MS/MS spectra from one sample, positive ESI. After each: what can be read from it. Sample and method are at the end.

{"spectrum": "S1", "precursor_mz": 734.5274, "z": "1+", "mz": [59.050, 89.060, 159.138, 103.075, 133.086, 57.070, 101.096, 55.055, 145.123, 115.112], "intensity": [100.00, 93.95, 47.58, 34.18, 31.08, 25.15, 23.88, 23.38, 20.19, 13.93], "ion": ["C3H7O+", "C4H9O2+", "C9H19O2+", "C5H11O2+", "C6H13O3+", "C4H9+", "C6H13O+", "C4H7+", "C8H17O2+", "C7H15O+"]}
Call: C35H76NO14+; most likely C35H72O14 as [M+NH4]+. No structure assigned. Likely class: Organooxygen compounds. Eluted at 4.5 min.

{"spectrum": "S2", "precursor_mz": 298.2744, "z": "1+", "mz": [280.263, 69.070, 81.070, 95.086, 98.060, 227.070, 67.055, 121.101, 149.133, 109.101], "intensity": [100.00, 51.07, 46.58, 37.40, 34.99, 27.39, 23.63, 20.12, 19.67, 19.64], "ion": ["C18H34NO+", "C5H9+", "C6H9+", "C7H11+", "C5H8NO+", "", "C5H7+", "C9H13+", "C11H17+", "C8H13+"]}
Call: Ion formula C18H36NO2+; adduct and structure open. Eluted at 4.7 min.

{"spectrum": "S3", "precursor_mz": 302.3055, "z": "1+", "mz": [302.306, 139.112, 217.144, 121.101, 285.206, 271.191, 88.076, 284.295, 69.070, 106.086], "intensity": [100.00, 19.29, 18.53, 9.40, 8.81, 8.06, 6.93, 6.74, 6.59, 6.06], "ion": ["precursor", "C9H15O+", "", "C9H13+", "", "", "", "C18H38NO+", "C5H9+", ""]}
Call: Ion formula C18H40NO2+; adduct and structure open. Eluted at 4.9 min.

{"spectrum": "S4", "precursor_mz": 415.3055, "z": "1+", "mz": [227.201, 257.175, 69.070, 64.978, 57.070, 90.977, 71.086, 119.086, 397.296, 189.113], "intensity": [100.00, 66.55, 56.98, 42.11, 26.49, 24.65, 24.58, 24.34, 22.64, 21.33], "ion": ["C14H27O2+", "C14H25O4+", "C5H9+", "", "C4H9+", "", "C5H11+", "C9H11+", "C23H41O5+", "C9H17O4+"]}
Call: C23H43O6+; most likely C23H42O6 as [M+H]+. No structure assigned. Likely class: Fatty Acyls. Eluted at 6.4 min.
Chance of each structure for C23H42O6 [M+H]+: 0.18 CCCCCCCCC(=O)OCC(C)(C)COC(=O)CCCCCCCC(=O)O (in silico); 0.82 not listed

{"spectrum": "S5", "precursor_mz": 503.4091, "z": "1+", "mz": [95.086, 81.070, 121.102, 503.410, 67.055, 69.070, 93.070, 109.101, 57.070, 83.086], "intensity": [100.00, 38.53, 35.55, 33.50, 30.08, 24.98, 23.74, 22.64, 20.57, 20.19], "ion": ["C7H11+", "C6H9+", "C9H13+", "precursor", "C5H7+", "C5H9+", "C7H9+", "C8H13+", "C4H9+", "C6H11+"]}
Call: Ion formula C32H55O4+; adduct and structure open. Eluted at 6.9 min.

{"spectrum": "S6", "precursor_mz": 517.3890, "z": "1+", "mz": [517.387, 81.070, 95.086, 87.044, 67.055, 93.070, 97.101, 83.086, 109.101, 69.070], "intensity": [100.00, 23.30, 22.29, 20.84, 17.74, 17.22, 16.49, 16.03, 16.02, 15.84], "ion": ["precursor", "C6H9+", "C7H11+", "C4H7O2+", "C5H7+", "C7H9+", "C7H13+", "C6H11+", "C8H13+", "C5H9+"]}
Call: Ion formula C32H53O5+; adduct and structure open. Eluted at 7.0 min.

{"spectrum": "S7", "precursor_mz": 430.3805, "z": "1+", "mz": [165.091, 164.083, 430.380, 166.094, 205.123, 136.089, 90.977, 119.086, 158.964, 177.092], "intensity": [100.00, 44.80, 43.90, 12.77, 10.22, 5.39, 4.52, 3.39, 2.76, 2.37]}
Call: Not annotated. Eluted at 7.5 min.

{"spectrum": "S8", "precursor_mz": 272.1508, "z": "1+", "mz": [272.151, 230.140, 231.124, 124.087, 148.087, 231.143, 189.114, 213.114, 150.103, 149.071], "intensity": [100.00, 40.53, 21.67, 14.42, 8.17, 5.08, 3.69, 3.67, 3.38, 3.32], "ion": ["precursor", "C12H16N5+", "C12H15N4O+", "C6H10N3+", "C8H10N3+", "", "C10H13N4+", "C12H13N4+", "C8H12N3+", "C8H9N2O+"]}
Call: Level 4: C14H17N5O | [M+H]+. Eluted at 8.3 min.

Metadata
Sample origin: Homo sapiens
Mass spectrometer: Q Exactive
Study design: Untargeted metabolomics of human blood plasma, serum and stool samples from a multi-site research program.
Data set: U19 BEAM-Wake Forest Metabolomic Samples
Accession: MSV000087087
